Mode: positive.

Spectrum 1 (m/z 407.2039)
[86.094 <7>  116.069 <8>  128.109 <9>  136.076 <22> [C8H10NO+]  141.018 <6> [C6H5O4+]  150.092 <29> [C9H12NO+]  156.103 <11> [C8H14NO2+]  164.108 <12> [C10H14NO+]  165.055 <8> [C9H9O3+]  173.133 <9> [C13H17+]  194.082 <11> [C10H12NO3+]  196.098 <13>  201.126 <16>  210.111 <6>  212.092 <17> [C10H14NO4+]  226.109 <21>  230.102 <39> [C10H16NO5+]  231.111 <7>  244.119 <100> [C11H18NO5+]  245.123 <20>  248.113 <31> [C10H18NO6+]  262.130 <40>  309.181 <16> [C16H25N2O4+]  353.173 <8>  371.178 <10>  372.181 <6>  389.191 <6> [C17H29N2O8+]  407.202 <8> [precursor]]
ID: Likely formula C17H30N2O9 ([M+H]+, ion C17H31N2O9+). Confidence 0.96. Retention time: 70 s.

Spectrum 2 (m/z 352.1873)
[72.081 <36> [C4H10N+]  74.059 <7>  84.044 <6> [C4H6NO+]  86.095 <11>  116.072 <19>  119.048 <9>  120.081 <63> [C8H10N+]  121.080 <6>  123.043 <8>  130.066 <10> [C9H8N+]  131.000 <6>  136.076 <100> [C8H10NO+]  137.079 <11>  141.067 <5> [C6H9N2O2+]  143.118 <90> [C7H15N2O+]  147.043 <8>  149.012 <7>  162.091 <6> [C10H12NO+]  165.055 <32> [C9H9O3+]  166.062 <6> [C7H8N3O2+]  166.087 <5> [C9H12NO2+]  171.112 <13> [C8H15N2O2+]  175.088 <13>  182.082 <20> [C9H12NO3+]  190.090 <6>  194.939 <7>  217.097 <7> [C12H13N2O2+]  235.107 <24> [C12H15N2O3+]]
ID: Likely formula C17H25N3O5 ([M+H]+, ion C17H26N3O5+). Confidence 0.93. Retention time: 71 s.
Structure candidates for C17H25N3O5 [M+H]+, most likely first: Val-Ala-Tyr, CC(NC(=O)C(N)C(C)C)C(=O)NC(Cc1ccc(O)cc1)C(=O)O (0.16) | other (0.84)

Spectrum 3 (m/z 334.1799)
[72.080 <9> [C4H10N+]  86.096 <43> [C5H12N+]  87.099 <5>  104.052 <32> [C4H10NS+]  124.110 <7>  130.066 <7> [C9H8N+]  131.001 <4>  141.105 <5>  143.070 <5> [C7H11O3+]  143.117 <13>  149.013 <10>  149.056 <9> [C4H9N2O4+]  151.010 <5>  158.098 <17>  162.076 <4> [C6H12NO4+]  168.080 <6> [C4H14N3O2S+]  169.019 <8>  169.133 <11> [C9H17N2O+]  172.116 <100> [C9H18NS+]  173.121 <14>  174.111 <11>  185.106 <7>  199.181 <5> [C11H23N2O+]  200.128 <4>  203.143 <10>  217.138 <68> [C10H21N2OS+]  218.140 <6>  219.137 <5>]
ID: Likely formula C14H27N3O4S ([M+H]+, ion C14H28N3O4S+). Confidence 0.98. Retention time: 83 s.
Structure candidates for C14H27N3O4S [M+H]+, most likely first: Met-Leu-Ala, CSCCC(N)C(=O)NC(CC(C)C)C(=O)NC(C)C(=O)O (0.08) | Met-Ile-Ala, CCC(C)C(NC(=O)C(N)CCSC)C(=O)NC(C)C(=O)O (0.05) | other (0.87)

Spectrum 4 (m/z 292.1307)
[86.095 <5>  91.053 <13> [C7H7+]  110.061 <2>  118.065 <7> [C8H8N+]  119.049 <20> [C8H7O+]  120.080 <7> [C8H10N+]  121.065 <3>  128.109 <2>  130.064 <4>  132.080 <5>  136.076 <100> [C8H10NO+]  137.079 <3>  144.083 <8>  145.065 <2>  146.061 <26> [C9H8NO+]  147.061 <2>  158.083 <2>  159.093 <9>  164.986 <3>  166.086 <4>  170.062 <6>  173.058 <2>  188.072 <46> [C11H10NO2+]  189.077 <4>  205.098 <2>  248.133 <2>]
ID: Composition C14H18N3O4+; not identified further. Confidence 0.99. Retention time: 85 s.
Structure candidates for C14H17N3O4 [M+H]+, most likely first: NC(CO)C(=O)NC(Cc1c[nH]c2ccccc12)C(=O)O (0.30) | Trp-Ser, NC(Cc1c[nH]c2ccccc12)C(=O)NC(CO)C(=O)O (0.03) | other (0.67)

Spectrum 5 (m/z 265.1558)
[72.081 <1>  91.055 <1>  93.069 <3>  103.055 <12> [C8H7+]  105.033 <11> [C7H5O+]  107.050 <2>  120.081 <100> [C8H10N+]  121.085 <9>  131.001 <4>  149.013 <3>  167.023 <2>]
ID: Likely formula C14H20N2O3 ([M+H]+, ion C14H21N2O3+). Confidence 0.99. Retention time: 100 s.

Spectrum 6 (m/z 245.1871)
[84.082 <6>  85.028 <68> [C4H5O2+]  86.096 <100> [C5H12N+]  87.097 <6>  98.976 <6>  102.091 <14> [C5H12NO+]  123.116 <5> [C9H15+]  131.002 <10>  146.999 <5>  149.012 <5>  167.024 <5>  187.098 <11>  192.999 <5>]
ID: Composition C12H25N2O3+; not identified further. Confidence 0.99. Retention time: 102 s.

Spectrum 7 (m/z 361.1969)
[84.080 <3>  86.097 <4>  96.045 <3>  114.090 <3>  116.070 <3>  128.105 <4>  131.050 <3>  136.075 <3>  144.060 <3>  150.092 <11> [C9H12NO+]  152.108 <5> [C9H14NO+]  163.038 <3>  164.111 <6>  168.102 <8> [C9H14NO2+]  173.129 <4> [C8H17N2O2+]  182.122 <5>  186.114 <44>  187.113 <3>  200.129 <100> [C10H18NO3+]  201.131 <9>  204.126 <5>  210.109 <3>  218.140 <16>  261.124 <4>  307.165 <7> [C16H23N2O4+]  309.179 <8>  325.174 <5>  345.200 <3>]
ID: Composition C16H29N2O7+; not identified further. Confidence 0.93. Retention time: 105 s.

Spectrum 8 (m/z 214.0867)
[84.960 <6>  141.070 <5> [C11H9+]  144.082 <5> [C10H10N+]  154.066 <39> [C11H8N+]  155.069 <17>  167.074 <40> [C12H9N+•]  168.081 <100> [C12H10N+]  169.086 <20>  170.094 <4>  172.077 <6>  196.072 <5>]
ID: Composition C13H12NO2+; not identified further. This ion alone may not settle the call. Confidence 0.92. Retention time: 112 s.

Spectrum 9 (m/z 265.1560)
[72.080 <60> [C4H10N+]  73.083 <3>  89.039 <3>  103.054 <9> [C8H7+]  105.036 <3>  107.049 <3> [C7H7O+]  116.070 <2>  117.031 <3>  120.081 <100> [C8H10N+]  121.083 <11>  129.071 <3>  131.003 <10>  131.050 <3>  135.045 <10>  143.004 <3>  145.030 <5>  149.012 <9>  149.060 <3> [C9H9O2+]  161.012 <3>  163.040 <24>  164.043 <4>  166.086 <24> [C9H12NO2+]  167.026 <6>  167.090 <3>  179.022 <2>  195.018 <3>  207.021 <2>  263.045 <2>]
ID: Formula C14H20N2O3, ion [M+H]+. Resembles Valylphenylalanine (CC(C)C(N)C(=O)NC(Cc1ccccc1)C(=O)O) but not peak for peak; possibly an isomer. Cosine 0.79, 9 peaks. Retention time: 125 s.

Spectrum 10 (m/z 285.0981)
[69.032 <4>  70.064 <4>  72.082 <5>  73.027 <3>  79.054 <22> [C6H7+]  81.033 <5> [C5H5O+]  85.028 <67> [C4H5O2+]  86.097 <9>  95.048 <2>  97.028 <26> [C5H5O2+]  99.043 <7>  101.021 <2>  105.033 <13> [C7H5O+]  109.028 <16> [C6H5O2+]  115.040 <6> [C5H7O3+]  116.071 <8>  123.044 <100> [C7H7O2+]  124.048 <7>  127.039 <31> [C6H7O3+]  129.102 <15>  131.001 <3>  135.042 <4>  143.119 <8>  145.050 <39> [C6H9O4+]  146.055 <3>  149.012 <7>  163.039 <16> [C9H7O3+]  163.059 <5>]
ID: Formula only (level 4): C13H16O7, [M+H]+. Retention time: 130 s.

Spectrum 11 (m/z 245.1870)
[85.030 <4>  86.096 <100> [C5H12N+]  87.101 <8>  117.034 <5> [C8H5O+]  131.002 <4>  132.102 <9> [C6H14NO2+]  135.045 <14>  145.031 <4>  149.010 <8>  161.017 <6>  163.040 <27>  167.024 <7>  177.005 <5>]
ID: Likely formula C12H24N2O3 ([M+H]+, ion C12H25N2O3+). Confidence 0.91. Retention time: 134 s.
Structure candidates for C12H24N2O3 [M+H]+, most likely first: Leucylleucine, CC(C)CC(N)C(=O)NC(CC(C)C)C(=O)O (0.23) | H-Leu-Ile-OH, CCC(C)C(NC(=O)C(N)CC(C)C)C(=O)O (0.07) | 2-[[(2S)-2-amino-4-methylpentanoyl]amino]hexanoic acid, CCCCC(NC(=O)C(N)CC(C)C)C(=O)O (0.06) | H-Ile-Leu-OH, CCC(C)C(N)C(=O)NC(CC(C)C)C(=O)O (0.05) | other (0.59)

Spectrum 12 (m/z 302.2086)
[72.080 <38> [C4H10N+]  73.083 <3>  86.095 <10>  105.036 <3>  120.080 <4>  123.045 <4> [C7H7O2+]  132.103 <7> [C6H14NO2+]  143.118 <100> [C7H15N2O+]  144.121 <10>  147.045 <3>  151.040 <5> [C8H7O3+]  153.018 <6> [C7H5O4+]  159.094 <3>  171.112 <10>  173.132 <3>  195.092 <3>  212.128 <2>  231.069 <3>  231.170 <6> [C11H23N2O3+]]
ID: Likely formula C14H27N3O4 ([M+H]+, ion C14H28N3O4+). Confidence 0.96. Retention time: 146 s.
Structure candidates for C14H27N3O4 [M+H]+, most likely first: Ala-Val-Ile, CCC(C)C(NC(=O)C(NC(=O)C(C)N)C(C)C)C(=O)O (0.17) | Ala-Val-Leu, CC(C)CC(NC(=O)C(NC(=O)C(C)N)C(C)C)C(=O)O (0.12) | other (0.71)

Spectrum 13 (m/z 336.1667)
[86.096 <13> [C5H12N+]  91.054 <7> [C7H7+]  96.044 <18> [C5H6NO+]  119.048 <17>  120.080 <26> [C8H10N+]  128.108 <10> [C7H14NO+]  131.002 <8>  147.045 <100> [C9H7O2+]  151.006 <7>  152.035 <13> [C7H6NO3+]  158.047 <10>  160.134 <7> [C8H18NO2+]  164.108 <41> [C10H14NO+]  165.110 <6>  167.023 <7>  169.018 <6>  208.099 <18>  223.106 <10>  226.107 <34> [C11H16NO4+]  227.110 <9>  238.145 <31> [C13H20NO3+]  244.118 <89> [C11H18NO5+]  245.123 <13>  262.130 <41> [C11H20NO6+]  300.146 <64>  301.145 <15>  318.155 <25> [C14H24NO7+]  336.165 <9> [precursor]]
ID: Likely formula C14H25NO8 ([M+H]+, ion C14H26NO8+). Confidence 0.93. Retention time: 149 s.

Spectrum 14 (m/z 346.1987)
[72.080 <13> [C4H10N+]  86.096 <23> [C5H12N+]  88.040 <5> [C3H6NO2+]  99.092 <4> [C5H11N2+]  118.086 <5> [C5H12NO2+]  127.087 <18> [C6H11N2O+]  128.070 <3>  129.068 <3>  132.102 <6> [C6H14NO2+]  141.103 <9> [C7H13N2O+]  142.086 <36> [C7H12NO2+]  152.072 <12>  166.087 <7> [C9H12NO2+]  169.098 <11> [C8H13N2O2+]  170.082 <6> [C8H12NO3+]  173.090 <4>  183.114 <6> [C9H15N2O2+]  186.126 <3>  187.109 <100> [C8H15N2O3+]  188.111 <6>  197.129 <3>  198.077 <10> [C9H12NO4+]  201.125 <4>  212.091 <9>  215.104 <7>  229.119 <5> [C10H17N2O4+]  233.115 <3>  246.146 <3>]
ID: Likely formula C15H27N3O6 ([M+H]+, ion C15H28N3O6+). Confidence 0.97. Retention time: 152 s.

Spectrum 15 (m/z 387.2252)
[70.063 <9>  86.096 <100> [C5H12N+]  116.070 <76> [C5H10NO2+]  117.072 <4>  123.046 <6>  131.003 <4>  131.081 <33> [C5H11N2O2+]  133.067 <5>  141.068 <7>  143.117 <11> [C7H15N2O+]  159.077 <59> [C6H11N2O3+]  161.084 <5>  165.057 <5>  167.069 <6>  171.150 <7> [C9H19N2O+]  177.054 <12> [C10H9O3+]  189.124 <6> [C8H17N2O3+]  191.035 <5>  217.011 <6>  217.037 <5>  229.154 <9> [C11H21N2O3+]  272.164 <6>  385.150 <4>]
ID: Likely formula C17H30N4O6 ([M+H]+, ion C17H31N4O6+). Confidence 0.95. Retention time: 152 s.

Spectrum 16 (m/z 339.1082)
[86.096 <4>  91.053 <2>  116.071 <1>  119.049 <15> [C8H7O+]  120.053 <2>  136.076 <10>  147.045 <100> [C9H7O2+]  148.048 <9>  151.075 <1>  177.055 <1>  193.087 <1>  199.181 <1>  210.114 <1>  247.111 <2>]
ID: Neutral formula C16H18O8 ([M+H]+); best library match 1,3,4-trihydroxy-5-[(E)-3-(4-hydroxyphenyl)prop-2-enoyl]oxycyclohexane-1-carboxylic acid, SMILES O=C(C=Cc1ccc(O)cc1)OC1CC(O)(C(=O)O)CC(O)C1O. The isomer 4-P-Coumaroylquinic acid (O=C(C=Cc1ccc(O)cc1)OC1C(O)CC(O)(C(=O)O)CC1O) fits about as well. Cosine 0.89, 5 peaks. Retention time: 162 s.

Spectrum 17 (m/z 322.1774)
[72.081 <30> [C4H10N+]  73.085 <2>  95.086 <2>  98.976 <2>  107.049 <2>  110.973 <2>  120.081 <67> [C8H10N+]  121.084 <6>  128.986 <2>  129.102 <100> [C6H13N2O+]  130.105 <5>  131.049 <2>  147.116 <5> [C11H15+]  149.061 <2>  157.098 <5> [C7H13N2O2+]  158.997 <2>  166.087 <20> [C9H12NO2+]  167.091 <2>  170.997 <5>  177.007 <2>  185.039 <2>  189.008 <6>  207.017 <2>  207.139 <2>  231.018 <3>  249.027 <6>  267.039 <2>  291.038 <2>]
ID: Likely formula C16H23N3O4 ([M+H]+, ion C16H24N3O4+). Confidence 0.99. Retention time: 169 s.

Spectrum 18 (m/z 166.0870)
[65.039 <7> [C5H5+]  79.056 <3>  91.054 <100> [C7H7+]  92.053 <4>  93.067 <3>  103.053 <9>  105.044 <6>  119.049 <70> [C8H7O+]  120.053 <7>  120.080 <6> [C8H10N+]  147.045 <49>]
ID: Composition C9H12NO2+; not identified further. Confidence 0.99. Retention time: 170 s.

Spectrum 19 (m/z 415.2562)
[72.081 <4>  86.096 <9> [C5H12N+]  87.055 <1>  116.071 <20> [C5H10NO2+]  117.073 <1>  123.116 <1>  128.107 <2>  145.050 <2>  159.113 <2>  173.129 <100> [C8H17N2O2+]  174.132 <9>  201.124 <38> [C9H17N2O3+]  202.110 <6>  203.113 <1>  215.140 <9> [C10H19N2O3+]  216.123 <1>  300.193 <2>]
ID: Likely formula C19H34N4O6 ([M+H]+, ion C19H35N4O6+). Confidence 1.00. Retention time: 178 s.
Structure candidates for C19H34N4O6 [M+H]+, most likely first: CC(C)CC(NC(=O)C(N)CO)C(=O)NC(C(=O)N1CCCC1C(=O)O)C(C)C (in silico) (0.06) | CCC(C)C(NC(=O)C(N)CO)C(=O)NC(C(=O)N1CCCC1C(=O)O)C(C)C (in silico) (0.05) | other (0.89)

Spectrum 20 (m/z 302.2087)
[69.068 <3>  75.054 <2>  84.082 <2>  86.096 <100> [C5H12N+]  87.099 <6>  102.091 <6> [C5H12NO+]  115.037 <1>  123.115 <2>  132.102 <21> [C6H14NO2+]  133.105 <2>  143.118 <72> [C7H15N2O+]  144.121 <5>  145.050 <3>  159.066 <2>  162.057 <1>  171.113 <4> [C8H15N2O2+]  173.129 <1>  189.124 <9> [C8H17N2O3+]  202.108 <5> [C9H16NO4+]  203.106 <1>  216.124 <2>  245.189 <1>]
ID: Likely formula C14H27N3O4 ([M+H]+, ion C14H28N3O4+). Confidence 0.98. Retention time: 179 s.
Structure candidates for C14H27N3O4 [M+H]+, most likely first: Gly-Ile-Ile, CCC(C)C(NC(=O)C(NC(=O)CN)C(C)CC)C(=O)O (0.17) | Gly-Leu-Ile, CCC(C)C(NC(=O)C(CC(C)C)NC(=O)CN)C(=O)O (0.05) | Gly-Ile-Leu, CCC(C)C(NC(=O)CN)C(=O)NC(CC(C)C)C(=O)O (0.04) | other (0.74)

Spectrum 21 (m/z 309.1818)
[72.080 <5>  91.053 <10>  92.057 <2>  119.050 <17> [C8H7O+]  120.081 <8> [C8H10N+]  122.059 <2>  130.065 <10> [C9H8N+]  131.001 <7>  132.081 <2>  136.076 <100> [C8H10NO+]  137.079 <10>  145.051 <2>  146.118 <6> [C7H16NO2+]  147.000 <3>  149.012 <10>  159.092 <6> [C10H11N2+]  167.022 <5>  180.071 <2>  184.076 <3>  185.072 <5>  188.073 <3>  201.002 <2>  227.086 <5>  237.031 <3>  295.083 <3>]
ID: Likely formula C16H24N2O4 ([M+H]+, ion C16H25N2O4+). Confidence 0.97. Retention time: 189 s.

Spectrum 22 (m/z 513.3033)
[86.096 <31> [C5H12N+]  87.099 <2>  116.071 <7> [C5H10NO2+]  127.050 <9> [C5H7N2O2+]  144.077 <7> [C5H10N3O2+]  155.046 <14> [C6H7N2O3+]  172.072 <100> [C6H10N3O3+]  173.075 <7>  183.114 <2>  199.181 <4>  200.140 <1>  229.156 <6> [C11H21N2O3+]  240.135 <9> [C11H18N3O3+]  257.162 <30> [C11H21N4O3+]  258.164 <4>  267.147 <1>  285.157 <56> [C12H21N4O4+]  286.159 <9>  353.220 <3>  370.246 <2>  398.240 <5> [C18H32N5O5+]  399.243 <1>]
ID: Likely formula C23H40N6O7 ([M+H]+, ion C23H41N6O7+). Confidence 0.99. Retention time: 191 s.

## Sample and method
Organism or sample type: Malus domestica
Acquired on: maXis
Study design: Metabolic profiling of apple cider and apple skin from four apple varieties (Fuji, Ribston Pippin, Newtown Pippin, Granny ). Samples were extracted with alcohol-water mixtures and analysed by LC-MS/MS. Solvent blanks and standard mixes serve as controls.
This injection: material: apple cider; method: maXis Impact HD, C18, positive; strain: Granny; extract: ethanol-water (9:1)
Keywords: apple cider
